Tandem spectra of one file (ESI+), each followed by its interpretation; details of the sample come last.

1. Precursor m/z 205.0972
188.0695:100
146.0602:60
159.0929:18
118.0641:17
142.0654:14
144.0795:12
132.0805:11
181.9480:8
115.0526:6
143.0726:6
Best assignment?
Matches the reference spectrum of Tryptophan. Formula C11H12N2O2, ion [M+H]+, structure NC(Cc1c[nH]c2ccccc12)C(=O)O. The spectrum does not separate it from O=C(O)CNCc1c[nH]c2ccccc12. Belongs to Indoles and derivatives. Retention 35 s.
Peak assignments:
- m/z 118.0641 C8H8N+ (loss of C3H5NO2)
- m/z 132.0805 C9H10N+ (loss of C2H3NO2)
- m/z 142.0654 C10H8N+ (loss of CH5NO2)
- m/z 144.0795 C10H10N+ (loss of CH3NO2)
- m/z 146.0602 C9H8NO+ (loss of C2H5NO)
- m/z 188.0695 C11H10NO2+ (loss of NH3)

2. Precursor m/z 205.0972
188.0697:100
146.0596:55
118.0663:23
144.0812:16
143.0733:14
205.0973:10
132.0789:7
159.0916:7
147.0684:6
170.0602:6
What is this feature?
Tryptophan, C11H12N2O2, [M+H]+, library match (level 2). SMILES NC(Cc1c[nH]c2ccccc12)C(=O)O Could also be O=C(O)CNCc1c[nH]c2ccccc12. Belongs to Organoheterocyclic compounds > Indoles and derivatives. Retention 37 s.
Peak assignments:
- m/z 143.0733 C10H9N+•
- m/z 144.0812 C10H10N+ (loss of CH3NO2)
- m/z 146.0596 C9H8NO+ (loss of C2H5NO)
- m/z 159.0916 C10H11N2+ (loss of CH2O2)
- m/z 170.0602 C11H8NO+ (loss of H2O + NH3)
- m/z 188.0697 C11H10NO2+ (loss of NH3)
- m/z 205.0973 C11H13N2O2+ (precursor)

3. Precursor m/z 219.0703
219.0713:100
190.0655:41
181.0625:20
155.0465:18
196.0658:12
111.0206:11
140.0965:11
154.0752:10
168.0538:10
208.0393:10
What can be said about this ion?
Unassigned. Retention 42 s.

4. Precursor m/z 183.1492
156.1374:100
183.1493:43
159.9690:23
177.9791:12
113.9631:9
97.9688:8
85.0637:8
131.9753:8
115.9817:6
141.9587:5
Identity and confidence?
Likely formula C10H18N2O ([M+H]+, ion C10H19N2O+). Retention 88 s.
Peak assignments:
- m/z 85.0637 C5H9O+ (loss of C5H10N2)
- m/z 156.1374 C9H18NO+ (loss of HCN)
- m/z 183.1493 C10H19N2O+ (precursor)

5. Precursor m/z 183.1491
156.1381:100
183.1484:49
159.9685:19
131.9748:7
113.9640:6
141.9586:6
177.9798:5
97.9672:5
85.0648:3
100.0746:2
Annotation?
Likely formula C10H18N2O ([M+H]+, ion C10H19N2O+). Retention 90 s.
Peak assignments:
- m/z 156.1381 C9H18NO+ (loss of HCN)
- m/z 183.1484 C10H19N2O+ (precursor)

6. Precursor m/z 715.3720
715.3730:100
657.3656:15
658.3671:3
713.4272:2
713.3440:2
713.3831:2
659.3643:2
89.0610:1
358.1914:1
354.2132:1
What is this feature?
Unknown. Retention 147 s.

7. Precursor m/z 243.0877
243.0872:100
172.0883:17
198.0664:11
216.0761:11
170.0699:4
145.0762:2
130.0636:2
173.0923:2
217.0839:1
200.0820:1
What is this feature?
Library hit: lumichrome; C12H10N4O2; [M+H]+; Cc1cc2nc3nc(O)nc(O)c3nc2cc1C. Belongs to Organoheterocyclic compounds > Pteridines and derivatives. Retention 151 s.
Peak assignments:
- m/z 145.0762 C9H9N2+ (loss of C3H2N2O2)
- m/z 170.0699 C10H8N3+ (loss of C2H3NO2)
- m/z 198.0664 C11H8N3O+ (loss of CH3NO)
- m/z 200.0820 C11H10N3O+ (loss of HNCO)
- m/z 216.0761 C11H10N3O2+ (loss of HCN)
- m/z 243.0872 C12H11N4O2+ (precursor)

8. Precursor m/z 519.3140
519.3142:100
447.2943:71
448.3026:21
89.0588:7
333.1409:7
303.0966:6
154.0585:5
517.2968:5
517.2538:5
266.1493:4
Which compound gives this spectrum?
No annotation. Retention 178 s.

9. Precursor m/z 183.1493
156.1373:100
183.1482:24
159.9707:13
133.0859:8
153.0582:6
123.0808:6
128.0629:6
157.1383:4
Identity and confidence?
Likely formula C10H18N2O ([M+H]+, ion C10H19N2O+). Retention 215 s.
Peak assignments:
- m/z 123.0808 C8H11O+ (loss of C2H8N2)
- m/z 156.1373 C9H18NO+ (loss of HCN)
- m/z 183.1482 C10H19N2O+ (precursor)

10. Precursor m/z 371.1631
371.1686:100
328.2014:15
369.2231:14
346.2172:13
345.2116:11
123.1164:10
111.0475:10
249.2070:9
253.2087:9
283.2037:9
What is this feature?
No confident match or formula. Retention 227 s.

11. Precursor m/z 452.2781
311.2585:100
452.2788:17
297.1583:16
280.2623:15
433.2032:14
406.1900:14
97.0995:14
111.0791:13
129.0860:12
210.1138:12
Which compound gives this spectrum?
lysophosphatidylethanolamine; LPE 16:1; C21H42NO7P; [M+H]+. Retention 237 s.
Peak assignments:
- m/z 280.2623 C18H34NO+
- m/z 311.2585 C19H35O3+
- m/z 452.2788 C21H43NO7P+ (precursor)

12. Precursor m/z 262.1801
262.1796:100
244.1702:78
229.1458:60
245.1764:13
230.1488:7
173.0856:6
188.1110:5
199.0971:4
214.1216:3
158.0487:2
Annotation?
Likely formula C16H23NO2 ([M+H]+, ion C16H24NO2+). Retention 247 s.
Peak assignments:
- m/z 214.1216 C14H16NO+ (loss of C2H8O)
- m/z 229.1458 C15H19NO+•
- m/z 244.1702 C16H22NO+ (loss of H2O)
- m/z 262.1796 C16H24NO2+ (precursor)

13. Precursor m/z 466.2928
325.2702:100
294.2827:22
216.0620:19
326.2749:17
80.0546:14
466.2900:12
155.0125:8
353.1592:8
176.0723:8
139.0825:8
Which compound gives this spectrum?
Fragments are those of a lysophosphatidylethanolamine. Mass fits LPE 17:1, C22H44NO7P, as [M+H]+. Retention 253 s.
Peak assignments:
- m/z 216.0620 C5H15NO6P+
- m/z 466.2900 C22H45NO7P+ (precursor)

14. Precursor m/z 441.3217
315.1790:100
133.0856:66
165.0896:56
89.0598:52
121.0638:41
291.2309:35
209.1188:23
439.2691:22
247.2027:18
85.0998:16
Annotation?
Likely formula C25H44O6 ([M+H]+, ion C25H45O6+). Class: Benzene and substituted derivatives. Retention 285 s.
Peak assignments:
- m/z 121.0638 C8H9O+
- m/z 165.0896 C10H13O2+
- m/z 291.2309 C19H31O2+
- m/z 315.1790 C16H27O6+
Structure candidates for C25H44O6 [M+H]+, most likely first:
- CCCCCCC(C)(C)c1ccc(OCCOCCOCCOCCOCCO)cc1 23%
- CCCCCCCCCc1ccc(OCCOCCOCCOCCOCCO)cc1 22%
- not listed 55%

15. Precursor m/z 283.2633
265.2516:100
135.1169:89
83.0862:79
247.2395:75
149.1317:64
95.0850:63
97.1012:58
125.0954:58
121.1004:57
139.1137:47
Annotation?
Composition C18H35O2+; not identified further. Retention 302 s.
Peak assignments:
- m/z 83.0862 C6H11+
- m/z 95.0850 C7H11+
- m/z 97.1012 C7H13+
- m/z 121.1004 C9H13+
- m/z 125.0954 C8H13O+
- m/z 135.1169 C10H15+
- m/z 149.1317 C11H17+
- m/z 265.2516 C18H33O+ (loss of H2O)

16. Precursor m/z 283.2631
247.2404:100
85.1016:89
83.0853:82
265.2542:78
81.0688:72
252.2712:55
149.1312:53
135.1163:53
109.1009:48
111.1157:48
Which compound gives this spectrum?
Composition C18H35O2+; not identified further. Retention 303 s.
Peak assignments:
- m/z 81.0688 C6H9+
- m/z 83.0853 C6H11+
- m/z 85.1016 C6H13+
- m/z 109.1009 C8H13+
- m/z 111.1157 C8H15+
- m/z 135.1163 C10H15+
- m/z 149.1312 C11H17+
- m/z 247.2404 C18H31+ (loss of 2 H2O)

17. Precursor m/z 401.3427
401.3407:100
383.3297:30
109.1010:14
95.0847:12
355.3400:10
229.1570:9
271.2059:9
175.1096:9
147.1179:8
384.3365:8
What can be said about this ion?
Composition C27H45O2+; not identified further. Class: Steroids and steroid derivatives. Retention 418 s.
Peak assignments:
- m/z 95.0847 C7H11+
- m/z 109.1010 C8H13+
- m/z 229.1570 C16H21O+
- m/z 271.2059 C19H27O+
- m/z 383.3297 C27H43O+ (loss of H2O)
- m/z 384.3365 C27H44O+•
- m/z 401.3407 C27H45O2+ (precursor)
Structure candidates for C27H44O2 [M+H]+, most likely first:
- alfacalcidol, C=C1C(=CC=C2CCCC3(C)C2CCC3C(C)CCCC(C)C)CC(O)CC1O 25%
- Colestolone, CC(C)CCCC(C)C1CC(=O)C2=C3CCC4CC(O)CCC4(C)C3CCC21C 9%
- 7-Dehydrocholesterol 5,6-oxide, CC(C)CCCC(C)C1CCC2C3=CC4OC45CC(O)CCC5(C)C3CCC21C 8%
- 25-epoxycholesterol, CC(CCC1OC1(C)C)C1CCC2C3CC=C4CC(O)CCC4(C)C3CCC12C 7%
- 7-Oxocholesterol, CC(C)CCCC(C)C1CCC2C3C(=O)C=C4CC(O)CCC4(C)C3CCC12C 5%
- not listed 46%

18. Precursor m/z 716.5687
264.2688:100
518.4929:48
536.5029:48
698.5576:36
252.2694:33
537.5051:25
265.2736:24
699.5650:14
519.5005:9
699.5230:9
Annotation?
Likely formula C40H77NO9 ([M+H]+, ion C40H78NO9+). Class: Sphingolipids. Retention 429 s.
Peak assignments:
- m/z 264.2688 C18H34N+
- m/z 518.4929 C34H64NO2+
- m/z 536.5029 C34H66NO3+
- m/z 698.5576 C40H76NO8+ (loss of H2O)

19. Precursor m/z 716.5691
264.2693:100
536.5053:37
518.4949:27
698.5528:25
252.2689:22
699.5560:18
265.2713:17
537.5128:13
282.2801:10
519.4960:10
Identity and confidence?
Likely formula C40H77NO9 ([M+H]+, ion C40H78NO9+). Class: Sphingolipids. Retention 430 s.
Peak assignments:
- m/z 252.2689 C17H34N+
- m/z 264.2693 C18H34N+
- m/z 698.5528 C40H76NO8+ (loss of H2O)

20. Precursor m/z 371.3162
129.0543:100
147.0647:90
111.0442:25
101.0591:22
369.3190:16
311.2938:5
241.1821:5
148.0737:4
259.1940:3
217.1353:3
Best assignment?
Formula C22H42O4, ion [M+H]+. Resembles Di(2-ethylhexyl) adipate (CCCCC(CC)COC(=O)CCCCC(=O)OCC(CC)CCCC) but not peak for peak; possibly an isomer. Class: Fatty Acyls. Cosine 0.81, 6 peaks. Retention 433 s.
Peak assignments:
- m/z 101.0591 C5H9O2+
- m/z 111.0442 C6H7O2+
- m/z 129.0543 C6H9O3+
- m/z 147.0647 C6H11O4+

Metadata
Source: Homo sapiens
Acquired on: maXis
Study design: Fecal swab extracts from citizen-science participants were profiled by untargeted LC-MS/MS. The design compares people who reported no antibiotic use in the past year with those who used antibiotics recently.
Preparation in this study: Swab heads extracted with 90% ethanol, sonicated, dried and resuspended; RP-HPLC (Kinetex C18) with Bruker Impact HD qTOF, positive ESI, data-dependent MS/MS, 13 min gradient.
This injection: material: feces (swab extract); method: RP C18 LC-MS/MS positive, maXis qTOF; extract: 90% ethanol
Data set: AMG 500 antibiotics 09222016
Tags: Fecal, American Gut, antibiotic
